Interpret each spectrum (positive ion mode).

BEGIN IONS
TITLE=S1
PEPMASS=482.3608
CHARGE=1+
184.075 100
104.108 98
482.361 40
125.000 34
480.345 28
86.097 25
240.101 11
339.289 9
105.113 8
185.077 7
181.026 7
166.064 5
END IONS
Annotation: [M+H]+ of C24H52NO6P. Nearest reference: LPC O-16:0; the fit is partial. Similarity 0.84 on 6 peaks. It comes off at 6.6 min.
Annotated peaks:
- 482.361 C24H53NO6P+ precursor
- 184.075 C5H15NO4P+
- 166.064 C5H13NO3P+
- 125.000 C2H6O4P+
- 104.108 C5H14NO+
- 86.097 C5H12N+

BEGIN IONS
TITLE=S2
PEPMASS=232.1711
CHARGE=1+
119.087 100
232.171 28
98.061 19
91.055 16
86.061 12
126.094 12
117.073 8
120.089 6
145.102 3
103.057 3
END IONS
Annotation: C15H22NO+; most likely C15H21NO as [M+H]+. No structure assigned. Likely class: Benzene and substituted derivatives. Confidence 0.95. It comes off at 5.3 min.
Annotated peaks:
- 232.171 C15H22NO+ precursor
- 119.087 C9H11+
- 98.061 C5H8NO+
- 91.055 C7H7+
- 86.061 C4H8NO+

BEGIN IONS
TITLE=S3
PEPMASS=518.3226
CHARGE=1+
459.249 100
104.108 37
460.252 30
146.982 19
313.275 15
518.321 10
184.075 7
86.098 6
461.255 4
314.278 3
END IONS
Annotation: Lipid LPC 16:0 (C24H50NO7P, [M+Na]+); chains and positions are not fixed. Confidence 0.96. It comes off at 6.4 min.
Annotated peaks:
- 518.321 C24H50NNaO7P+ precursor
- 459.249 C21H41NaO7P+ loss of C3H9N
- 313.275 C19H37O3+
- 146.982 C2H5NaO4P+
- 104.108 C5H14NO+
- 86.098 C5H12N+

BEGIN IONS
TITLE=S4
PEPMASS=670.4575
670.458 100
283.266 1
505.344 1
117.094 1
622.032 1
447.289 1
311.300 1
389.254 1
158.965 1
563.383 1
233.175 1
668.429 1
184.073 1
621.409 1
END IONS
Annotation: Not annotated. It comes off at 8.7 min.

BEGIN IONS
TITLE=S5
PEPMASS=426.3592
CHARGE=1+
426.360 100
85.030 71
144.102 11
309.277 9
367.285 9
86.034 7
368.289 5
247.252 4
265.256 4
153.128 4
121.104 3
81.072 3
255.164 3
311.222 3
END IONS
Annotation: Lipid: CAR 18:1 (C25H47NO4, [M+H]+). It comes off at 7.0 min.
Annotated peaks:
- 426.360 C25H48NO4+ precursor
- 367.285 C22H39O4+ loss of C3H9N
- 311.222 C18H31O4+
- 265.256 C18H33O+
- 153.128 C10H17O+
- 144.102 C7H14NO2+
- 121.104 C9H13+
- 85.030 C4H5O2+

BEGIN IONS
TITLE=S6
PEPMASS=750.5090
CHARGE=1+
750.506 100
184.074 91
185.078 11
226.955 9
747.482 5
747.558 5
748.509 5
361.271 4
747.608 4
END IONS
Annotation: [M+H]+ of PC 34:6, C42H72NO8P (rule-based lipid annotation). It comes off at 9.1 min.
Annotated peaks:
- 750.506 C42H73NO8P+ precursor
- 184.074 C5H15NO4P+

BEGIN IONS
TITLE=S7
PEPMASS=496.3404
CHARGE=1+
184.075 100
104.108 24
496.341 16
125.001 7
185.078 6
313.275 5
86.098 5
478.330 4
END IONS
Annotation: Fragments are those of a lysophosphatidylcholine. Mass fits LPC 16:0, C24H50NO7P, as [M+H]+. The spectrum gives chain length, not branching or attachment site. It comes off at 6.4 min.
Annotated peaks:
- 496.341 C24H51NO7P+ precursor
- 313.275 C19H37O3+
- 184.075 C5H15NO4P+
- 125.001 C2H6O4P+
- 104.108 C5H14NO+
- 86.098 C5H12N+

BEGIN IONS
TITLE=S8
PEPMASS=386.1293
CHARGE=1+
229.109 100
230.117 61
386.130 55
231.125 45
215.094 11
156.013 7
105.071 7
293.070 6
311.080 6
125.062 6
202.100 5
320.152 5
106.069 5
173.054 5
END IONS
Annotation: Level 3: related to the [M+H]+ ion of Sulfapyrazole, Cc1cc(NS(=O)(=O)c2ccc(N)cc2)n(-c2ccccc2)n1, with +C2H3NO (+57.0215 Da). So [M+H]+ of C18H19N5O3S. The formula is firmer than the structure. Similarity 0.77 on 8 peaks. It comes off at 5.3 min.
Annotated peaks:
- 386.130 C18H20N5O3S+ precursor
- 231.125 C12H15N4O+
- 229.109 C12H13N4O+
- 215.094 C11H11N4O+
- 202.100 C11H12N3O+
- 156.013 C6H6NO2S+
- 106.069 C4H12NS+

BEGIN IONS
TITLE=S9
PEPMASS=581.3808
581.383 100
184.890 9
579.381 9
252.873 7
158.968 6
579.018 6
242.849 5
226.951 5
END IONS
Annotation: Unknown. It comes off at 8.9 min.

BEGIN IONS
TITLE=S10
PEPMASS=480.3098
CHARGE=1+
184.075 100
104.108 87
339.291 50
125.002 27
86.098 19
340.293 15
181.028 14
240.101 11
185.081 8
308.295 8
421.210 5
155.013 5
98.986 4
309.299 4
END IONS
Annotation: Composition C23H47NO7P+; not identified further. Likely class: Glycerophospholipids. Confidence 1.00. It comes off at 6.6 min.
Annotated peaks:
- 339.291 C21H39O3+
- 308.295 C20H38NO+
- 240.101 C8H19NO5P+
- 185.081 C9H13O4+
- 184.075 C5H15NO4P+
- 181.028 C5H10O5P+
- 125.002 C2H6O4P+
- 104.108 C5H14NO+
- 98.986 H4O4P+
- 86.098 C5H12N+

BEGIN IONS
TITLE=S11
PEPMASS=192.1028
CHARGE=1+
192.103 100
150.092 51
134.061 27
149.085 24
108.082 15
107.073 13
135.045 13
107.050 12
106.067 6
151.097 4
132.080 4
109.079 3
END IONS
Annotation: Composition C11H14NO2+; not identified further. Likely class: Pyridines and derivatives. Confidence 1.00. It comes off at 2.4 min.
Annotated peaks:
- 192.103 C11H14NO2+ precursor
- 150.092 C9H12NO+ loss of C2H2O
- 135.045 C8H7O2+ loss of C3H7N
- 134.061 C8H8NO+ loss of C3H6O
- 108.082 C7H10N+ loss of C4H4O2
- 107.050 C7H7O+ loss of C4H7NO
- 106.067 C7H8N+ loss of C4H6O2

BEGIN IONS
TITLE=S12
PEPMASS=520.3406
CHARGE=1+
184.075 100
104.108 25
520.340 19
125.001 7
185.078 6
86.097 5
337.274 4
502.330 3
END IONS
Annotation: LPC 18:2, C26H50NO7P, [M+H]+; lysophosphatidylcholine by its class-specific fragments. It comes off at 6.2 min.
Annotated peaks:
- 520.340 C26H51NO7P+ precursor
- 184.075 C5H15NO4P+
- 125.001 C2H6O4P+
- 104.108 C5H14NO+
- 86.097 C5H12N+

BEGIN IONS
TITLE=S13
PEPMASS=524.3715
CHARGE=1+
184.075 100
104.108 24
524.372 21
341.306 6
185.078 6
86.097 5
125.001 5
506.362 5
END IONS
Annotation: [M+H]+ of LPC 18:0, C26H54NO7P (rule-based lipid annotation). It comes off at 7.1 min.
Annotated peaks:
- 524.372 C26H55NO7P+ precursor
- 506.362 C26H53NO6P+ loss of H2O
- 341.306 C21H41O3+
- 184.075 C5H15NO4P+
- 125.001 C2H6O4P+
- 104.108 C5H14NO+
- 86.097 C5H12N+

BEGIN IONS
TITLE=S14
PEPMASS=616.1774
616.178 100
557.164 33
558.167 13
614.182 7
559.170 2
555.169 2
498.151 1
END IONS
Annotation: No annotation. It comes off at 5.6 min.

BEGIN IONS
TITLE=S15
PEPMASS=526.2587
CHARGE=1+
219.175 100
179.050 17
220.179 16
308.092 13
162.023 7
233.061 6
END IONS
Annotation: C25H40N3O7S+; most likely C25H39N3O7S as [M+H]+. No structure assigned. Confidence 0.95. It comes off at 4.6 min.
Ranked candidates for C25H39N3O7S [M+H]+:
- CC(C)(C)c1cc(CSCC(NC(=O)CCC(N)C(=O)O)C(=O)NCC(=O)O)cc(C(C)(C)C)c1O: 0.30
- not listed: 0.70
Annotated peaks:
- 219.175 C15H23O+
- 162.023 C5H8NO3S+

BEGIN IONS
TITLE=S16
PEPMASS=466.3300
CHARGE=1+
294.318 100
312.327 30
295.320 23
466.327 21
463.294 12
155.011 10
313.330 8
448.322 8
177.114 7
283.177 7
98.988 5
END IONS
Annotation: C23H49NO6P+; most likely C23H48NO6P as [M+H]+. No structure assigned. Confidence 0.97. It comes off at 7.2 min.
Ranked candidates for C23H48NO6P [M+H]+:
- CCCCCCCCC=CCCCCCCCCNCCOP(=O)(O)OCC(O)CO (in silico): 0.09
- not listed: 0.91
Annotated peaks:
- 448.322 C23H47NO5P+ loss of H2O
- 312.327 C20H42NO+
- 294.318 C20H40N+
- 155.011 C3H8O5P+

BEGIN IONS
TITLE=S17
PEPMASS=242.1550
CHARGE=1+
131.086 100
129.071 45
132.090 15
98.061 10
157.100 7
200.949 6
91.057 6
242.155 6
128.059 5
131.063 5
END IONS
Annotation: Composition C16H20NO+; not identified further. Confidence 1.00. It comes off at 5.1 min.
Annotated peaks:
- 242.155 C16H20NO+ precursor
- 131.086 C10H11+
- 129.071 C10H9+
- 98.061 C5H8NO+

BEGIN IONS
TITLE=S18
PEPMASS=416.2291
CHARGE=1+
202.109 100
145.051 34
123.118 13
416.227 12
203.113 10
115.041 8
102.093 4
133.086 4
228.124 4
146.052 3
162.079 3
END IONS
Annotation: C20H34NO8+; most likely C20H33NO8 as [M+H]+. No structure assigned. Confidence 0.91. It comes off at 3.0 min.
Ranked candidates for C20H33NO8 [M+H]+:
- COC(=O)CCC(=O)OC1CC(C)(C)N(CCOC(=O)CCC(=O)O)C(C)(C)C1 (in silico): 0.21
- not listed: 0.79
Annotated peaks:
- 416.227 C20H34NO8+ precursor
- 228.124 C11H18NO4+
- 202.109 C9H16NO4+
- 145.051 C6H9O4+
- 133.086 C6H13O3+
- 123.118 C9H15+
- 115.041 C5H7O3+
- 102.093 C5H12NO+

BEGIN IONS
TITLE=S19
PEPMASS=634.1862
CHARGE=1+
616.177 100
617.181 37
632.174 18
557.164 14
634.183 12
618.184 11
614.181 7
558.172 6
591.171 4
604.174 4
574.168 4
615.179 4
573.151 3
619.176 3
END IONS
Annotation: Best formula C37H21F2N7O2 as [M+H]+; not identified further. It comes off at 5.6 min.
Annotated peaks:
- 634.183 C37H22F2N7O2+ precursor
- 616.177 C37H20F2N7O+ loss of H2O
- 614.181 C37H21FN7O2+ loss of HF
- 604.174 C36H20F2N7O+ loss of CH2O

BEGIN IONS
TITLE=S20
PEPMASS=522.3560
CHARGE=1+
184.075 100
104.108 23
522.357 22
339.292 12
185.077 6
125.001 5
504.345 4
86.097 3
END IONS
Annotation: Lipid: LPC 18:1 (C26H52NO7P, [M+H]+). It comes off at 6.6 min.
Annotated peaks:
- 522.357 C26H53NO7P+ precursor
- 339.292 C21H39O3+
- 184.075 C5H15NO4P+
- 125.001 C2H6O4P+
- 104.108 C5H14NO+

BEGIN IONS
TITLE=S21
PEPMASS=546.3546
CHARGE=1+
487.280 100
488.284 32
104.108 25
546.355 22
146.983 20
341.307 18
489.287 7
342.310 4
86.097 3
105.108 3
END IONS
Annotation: [M+Na]+ of LPC 18:0, C26H54NO7P; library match, given at the level the spectrum supports. The spectrum gives chain length, not branching or attachment site. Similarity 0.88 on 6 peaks. It comes off at 7.0 min.
Annotated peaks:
- 546.355 C26H54NNaO7P+ precursor
- 487.280 C23H45NaO7P+ loss of C3H9N
- 341.307 C21H41O3+
- 146.983 C2H5NaO4P+
- 104.108 C5H14NO+
- 86.097 C5H12N+

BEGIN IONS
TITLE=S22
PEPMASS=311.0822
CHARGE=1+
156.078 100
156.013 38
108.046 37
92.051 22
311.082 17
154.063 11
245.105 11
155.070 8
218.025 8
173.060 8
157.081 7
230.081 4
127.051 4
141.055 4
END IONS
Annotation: Composition C12H15N4O4S+; not identified further. Confidence 1.00. It comes off at 3.9 min.
Annotated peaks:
- 311.082 C12H15N4O4S+ precursor
- 245.105 C12H13N4O2+ loss of H2O2S
- 218.025 C6H8N3O4S+ loss of C6H7N
- 156.078 C6H10N3O2+
- 156.013 C6H6NO2S+
- 154.063 C6H8N3O2+
- 108.046 C6H6NO+
- 92.051 C6H6N+

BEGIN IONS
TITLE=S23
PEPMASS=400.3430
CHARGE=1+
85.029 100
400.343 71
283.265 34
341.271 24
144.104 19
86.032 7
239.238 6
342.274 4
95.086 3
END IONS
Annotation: acylcarnitine; CAR 16:0; C23H45NO4; [M+H]+. Branching and the place of the chain on the backbone are not determined. It comes off at 6.8 min.
Annotated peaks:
- 400.343 C23H46NO4+ precursor
- 341.271 C20H37O4+ loss of C3H9N
- 283.265 C18H35O2+
- 239.238 C16H31O+
- 144.104 C7H14NO2+
- 85.029 C4H5O2+

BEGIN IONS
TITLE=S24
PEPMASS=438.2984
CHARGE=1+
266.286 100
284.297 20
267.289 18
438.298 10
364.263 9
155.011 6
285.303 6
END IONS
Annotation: Level 3: C21H44NO6P | [M+H]+ | LPE O-16:1 or isomer. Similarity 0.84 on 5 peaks. It comes off at 6.6 min.
Annotated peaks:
- 438.298 C21H45NO6P+ precursor
- 284.297 C18H38NO+
- 266.286 C18H36N+
- 155.011 C3H8O5P+

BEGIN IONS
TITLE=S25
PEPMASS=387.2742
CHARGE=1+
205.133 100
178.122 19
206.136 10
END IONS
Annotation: Composition C20H36N4NaO2+; not identified further. Confidence 0.98. It comes off at 3.6 min.
Annotated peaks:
- 205.133 C10H18N2NaO+
- 178.122 C9H17NNaO+

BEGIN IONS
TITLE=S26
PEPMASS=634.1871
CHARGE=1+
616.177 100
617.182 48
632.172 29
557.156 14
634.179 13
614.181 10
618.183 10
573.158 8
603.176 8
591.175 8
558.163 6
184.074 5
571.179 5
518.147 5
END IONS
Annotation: Level 4: C33H25FN7O6+. It comes off at 5.9 min.
Annotated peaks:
- 616.177 C33H23FN7O5+ loss of H2O
- 614.181 C33H24N7O6+ loss of HF
- 557.156 C31H21N6O5+ loss of C2H4FNO

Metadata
Species: Mus musculus
Instrument: impact
Preparation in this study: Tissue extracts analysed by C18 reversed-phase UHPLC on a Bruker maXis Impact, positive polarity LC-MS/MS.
Treatment: Trichomonas colonization
Material: vagina
Method: C18 RP-UHPLC positive maXis Impact
